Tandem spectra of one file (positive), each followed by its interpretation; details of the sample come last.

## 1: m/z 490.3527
{121.0676, 6}
{161.1331, 23} <C12H17+>
{162.1364, 6}
{165.0918, 6} <C10H13O2+>
{173.1354, 7}
{178.1225, 9} <C11H16NO+>
{255.2094, 25} <C19H27+>
{256.2144, 6}
{273.2217, 50} <C19H29O+>
{274.2239, 10}
{383.2924, 29} <C26H39O2+>
{384.2962, 12}
{412.3213, 41} <C27H42NO2+ (loss of C2H6O3)>
{413.3237, 11}
{430.3302, 100} <C27H44NO3+ (loss of C2H4O2)>
{431.3351, 29}
{472.3423, 23} <C29H46NO4+ (loss of H2O)>
{490.3526, 53} <C29H48NO5+ precursor>
ID: Likely formula C29H47NO5 ([M+H]+, ion C29H48NO5+). Estimated probability 0.94. It comes off at 6.1 min.
Ranked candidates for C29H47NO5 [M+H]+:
CC(=O)OC1CC(CO)CNC12OC1CC3C4CCC5CC(O)CCC5(C)C4CCC3(C)C1C2C (in silico) 0.15
CC(=O)OC1CCC2(C)C(CCC3C2CCC2(C)C3CC3OC4(NCC(CO)CC4O)C(C)C32)C1 (in silico) 0.03
something else 0.82

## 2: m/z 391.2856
{107.0873, 12} <C8H11+>
{133.1023, 17} <C10H13+>
{145.1028, 61} <C11H13+>
{146.1055, 13}
{147.1182, 19} <C11H15+>
{149.1328, 30} <C11H17+>
{159.1175, 18} <C12H15+>
{199.1484, 32} <C15H19+>
{201.1642, 19} <C15H21+>
{213.1652, 25} <C16H21+>
{215.1794, 30} <C16H23+>
{227.1441, 11}
{227.1809, 14} <C17H23+>
{309.2592, 100} <C23H33+ (loss of CH6O4)>
{310.2627, 18}
{319.2428, 12} <C24H31+ (loss of H8O4)>
{337.2525, 26} <C24H33O+ (loss of 3 H2O)>
{355.2648, 54} <C24H35O2+ (loss of 2 H2O)>
ID: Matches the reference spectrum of 12-Ketolithocholic acid. Formula C24H38O4, ion [M+H]+, structure CC(CCC(=O)O)C1CCC2C3CCC4CC(O)CCC4(C)C3CC(=O)C12C. Regioisomers cannot be ruled out by MS2. It comes off at 7.8 min.

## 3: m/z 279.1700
{91.0590, 5}
{100.9994, 6} <C2HN2O3+>
{103.0548, 22} <C8H7+>
{104.0598, 7}
{110.0594, 5} <C6H8NO+>
{112.0914, 5}
{120.0816, 100} <C8H10N+>
{121.0869, 13}
{149.0249, 13} <C8H5O3+>
{150.0447, 5}
{151.0566, 5}
{158.1020, 5}
{166.0860, 11} <C9H12NO2+>
{177.9459, 6}
{178.0476, 12}
{201.0739, 5}
{207.0667, 6}
{224.8629, 6}
ID: Likely formula C15H22N2O3 ([M+H]+, ion C15H23N2O3+). Estimated probability 0.93. It comes off at 3.5 min.
Ranked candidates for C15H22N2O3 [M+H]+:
2-(pentylcarbamoylamino)-3-phenylpropanoic acid, CCCCCNC(=O)NC(Cc1ccccc1)C(=O)O 0.06
2-(6-aminohexanoylamino)-3-phenylpropanoic acid, NCCCCCC(=O)NC(Cc1ccccc1)C(=O)O (in silico) 0.04
something else 0.90

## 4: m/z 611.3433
{180.1033, 5} <C10H14NO2+>
{194.0822, 6} <C10H12NO3+>
{289.1542, 7} <C16H21N2O3+>
{301.1596, 10} <C22H21O+>
{302.1598, 6} <C14H24NO6+>
{329.1486, 9}
{331.1661, 6}
{343.1651, 28}
{344.1726, 52}
{345.1759, 11}
{468.2492, 100}
{469.2510, 39}
{486.2630, 5}
{487.2679, 6} <C28H39O7+>
{593.3346, 42} <C33H45N4O6+ (loss of H2O)>
{594.3325, 26}
{595.3358, 8}
{611.3483, 6} <C33H47N4O7+ precursor>
ID: Likely formula C33H46N4O7 ([M+H]+, ion C33H47N4O7+). Estimated probability 0.92. It comes off at 5.1 min.

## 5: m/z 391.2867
{131.0867, 14} <C10H11+>
{133.1028, 12} <C10H13+>
{145.1030, 54} <C11H13+>
{147.1186, 16} <C11H15+>
{149.1332, 28} <C11H17+>
{159.1181, 14} <C12H15+>
{199.1492, 34} <C15H19+>
{201.1648, 22} <C15H21+>
{213.1641, 23} <C16H21+>
{215.1803, 24} <C16H23+>
{227.1812, 11} <C17H23+>
{245.1544, 14} <C16H21O2+>
{309.2594, 100} <C23H33+ (loss of CH6O4)>
{310.2628, 23}
{319.2438, 11} <C24H31+ (loss of H8O4)>
{337.2544, 17} <C24H33O+ (loss of 3 H2O)>
{338.2582, 11}
{355.2637, 45} <C24H35O2+ (loss of 2 H2O)>
ID: [M+H]+, C24H38O4, CC(CCC(=O)O)C1CCC2C3CCC4CC(O)CCC4(C)C3CC(=O)C12C, 12-Ketolithocholic acid [level 2] Regioisomers cannot be ruled out by MS2. It comes off at 7.9 min.

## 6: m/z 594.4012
{124.1147, 1}
{126.1268, 1}
{140.1079, 9} <C8H14NO+>
{141.1123, 1}
{147.1170, 1}
{148.1122, 1}
{161.1334, 1} <C12H17+>
{162.1283, 18} <C11H16N+>
{163.1303, 1}
{166.1226, 2} <C10H16NO+>
{255.2107, 3} <C19H27+>
{435.2733, 1}
{558.3780, 8} <C33H52NO6+ (loss of 2 H2O)>
{559.3807, 3}
{576.3907, 31} <C33H54NO7+ (loss of H2O)>
{577.3937, 11}
{578.3965, 3}
{594.4007, 100} <C33H56NO8+ precursor>
ID: Likely formula C33H55NO8 ([M+H]+, ion C33H56NO8+). Estimated probability 0.91. It comes off at 4.7 min.

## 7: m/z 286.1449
{112.0752, 7} <C6H10NO+>
{112.0920, 5}
{115.0550, 30} <C9H7+>
{117.0679, 6}
{135.0457, 57} <C8H7O2+>
{137.0632, 5}
{143.0492, 21} <C10H7O+>
{159.0475, 16}
{171.0455, 25} <C11H7O2+>
{172.0471, 5}
{173.0603, 17} <C11H9O2+>
{173.1040, 5}
{175.0289, 5}
{201.0557, 100} <C12H9O3+ (loss of C5H11N)>
{202.0565, 29}
{218.1160, 5} <C13H16NO2+ (loss of C4H4O)>
{224.1254, 5}
{286.1416, 15} <C17H20NO3+ precursor>
ID: Level 3: C17H19NO3 | [M+H]+ | Piperine or isomer | O=C(C=CC=Cc1ccc2c(c1)OCO2)N1CCCCC1. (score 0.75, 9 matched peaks). It comes off at 7.6 min.

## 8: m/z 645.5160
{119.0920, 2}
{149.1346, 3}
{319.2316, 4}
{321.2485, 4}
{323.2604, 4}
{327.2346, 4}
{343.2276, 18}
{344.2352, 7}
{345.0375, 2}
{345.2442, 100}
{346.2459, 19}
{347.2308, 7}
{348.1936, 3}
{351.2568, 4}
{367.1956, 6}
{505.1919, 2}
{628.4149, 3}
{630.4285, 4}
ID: C33H64F3N8O+ fits the precursor and fragments; [M+H]+ of C33H63F3N8O. Structure not assigned. It comes off at 10.5 min.

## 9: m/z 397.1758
{91.0549, 3} <C7H7+ benzyl/tropylium>
{117.0701, 6} <C9H9+>
{118.0657, 25} <C8H8N+>
{119.0695, 3}
{130.0655, 6} <C9H8N+>
{131.0737, 5}
{132.0786, 3}
{144.0811, 9} <C10H10N+>
{146.0960, 6} <C10H12N+>
{162.0909, 4} <C10H12NO+>
{164.0705, 17} <C9H10NO2+>
{188.0704, 2}
{190.0863, 87} <C11H12NO2+>
{191.0890, 10}
{351.1701, 100} <C21H23N2O3+ (loss of CH2O2)>
{352.1723, 22}
{353.1763, 5}
{397.1758, 9} <C22H25N2O5+ precursor>
ID: [M+H]+, C22H24N2O5, O=C(O)CN1C(=O)C(NC(CCc2ccccc2)C(=O)O)CCc2ccccc21, Benazeprilat [level 2]. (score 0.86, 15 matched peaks). It comes off at 4.4 min.

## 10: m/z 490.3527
{121.0651, 7} <C8H9O+>
{147.1169, 6} <C11H15+>
{161.0974, 4} <C11H13O+>
{161.1318, 20} <C12H17+>
{178.1225, 7} <C11H16NO+>
{255.2103, 18} <C19H27+>
{273.2208, 64} <C19H29O+>
{274.2228, 13}
{383.2944, 29} <C26H39O2+>
{384.2974, 8}
{412.3188, 31} <C27H42NO2+ (loss of C2H6O3)>
{413.3221, 11}
{430.3311, 100} <C27H44NO3+ (loss of C2H4O2)>
{431.3344, 32}
{432.3375, 7}
{472.3429, 18} <C29H46NO4+ (loss of H2O)>
{473.3442, 7}
{490.3521, 45} <C29H48NO5+ precursor>
ID: Likely formula C29H47NO5 ([M+H]+, ion C29H48NO5+). Likely class: Steroids and steroid derivatives. Estimated probability 0.94. It comes off at 6.2 min.
Ranked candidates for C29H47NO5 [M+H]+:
CC(=O)OC1CC(CO)CNC12OC1CC3C4CCC5CC(O)CCC5(C)C4CCC3(C)C1C2C (in silico) 0.15
CC(=O)OC1CCC2(C)C(CCC3C2CCC2(C)C3CC3OC4(NCC(CO)CC4O)C(C)C32)C1 (in silico) 0.03
something else 0.82

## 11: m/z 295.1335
{103.0552, 14} <C8H7+>
{105.0716, 12} <C8H9+>
{107.0500, 100} <C7H7O+>
{108.0540, 11}
{121.0654, 93} <C8H9O+>
{122.0686, 9}
{133.0658, 11} <C9H9O+>
{135.1219, 7}
{145.0635, 17} <C10H9O+>
{147.0799, 40} <C10H11O+>
{149.0606, 20} <C9H9O2+>
{151.0130, 6}
{171.0811, 7} <C12H11O+>
{172.0832, 11}
{173.0579, 16} <C11H9O2+>
{185.0668, 7}
{187.0741, 8} <C12H11O2+>
{188.0840, 8}
ID: The ion is C19H19O3+. Estimated probability 1.00. It comes off at 6.8 min.

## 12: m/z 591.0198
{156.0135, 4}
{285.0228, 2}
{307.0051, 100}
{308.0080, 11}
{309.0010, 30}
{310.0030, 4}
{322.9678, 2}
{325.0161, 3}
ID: The ion is C20H18Cl2N8NaO4S2+. Estimated probability 0.97. It comes off at 3.6 min.

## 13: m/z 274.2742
{102.0943, 7}
{106.0881, 4} <C4H12NO2+>
{107.0883, 2}
{109.0630, 2}
{149.0602, 2}
{151.0496, 2}
{151.9597, 2}
{152.9463, 2}
{168.0979, 2}
{171.8660, 2}
{193.0441, 2}
{202.0366, 2}
{203.9341, 2}
{212.2384, 3} <C14H30N+ (loss of C2H6O2)>
{230.2488, 5} <C14H32NO+ (loss of C2H4O)>
{256.2626, 17} <C16H34NO+ (loss of H2O)>
{257.2672, 4}
{274.2737, 100} <C16H36NO2+ precursor>
ID: The ion is C16H36NO2+. Estimated probability 0.96. It comes off at 7.0 min.
Ranked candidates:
Palmitic acid, CCCCCCCCCCCCCCCC(=O)O as [M+NH4]+ 0.22
Lauryldiethanolamine, CCCCCCCCCCCCN(CCO)CCO as [M+H]+ 0.08
something else 0.70

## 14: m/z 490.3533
{121.0660, 9} <C8H9O+>
{161.0949, 8} <C11H13O+>
{161.1328, 9} <C12H17+>
{165.0912, 9} <C10H13O2+>
{178.1219, 10} <C11H16NO+>
{255.2101, 42} <C19H27+>
{256.2173, 10}
{273.2218, 60} <C19H29O+>
{274.2241, 9}
{383.2943, 29} <C26H39O2+>
{384.2917, 11} <C25H38NO2+>
{412.3195, 33} <C27H42NO2+ (loss of C2H6O3)>
{413.3267, 9} <C24H45O5+ (loss of C5H3N)>
{430.3319, 100} <C27H44NO3+ (loss of C2H4O2)>
{431.3353, 39}
{472.3389, 18} <C29H46NO4+ (loss of H2O)>
{473.3476, 17}
{490.3507, 47} <C29H48NO5+ precursor>
ID: The ion is C29H48NO5+. Estimated probability 1.00. It comes off at 6.7 min.

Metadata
Sample origin: Homo sapiens
Instrument: maXis
Study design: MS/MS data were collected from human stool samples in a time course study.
Method: maXis instrument, MS/MS
Material: stool
Project: Human Stool Study from Human Stool
Keywords: Human, Time Course, Stool
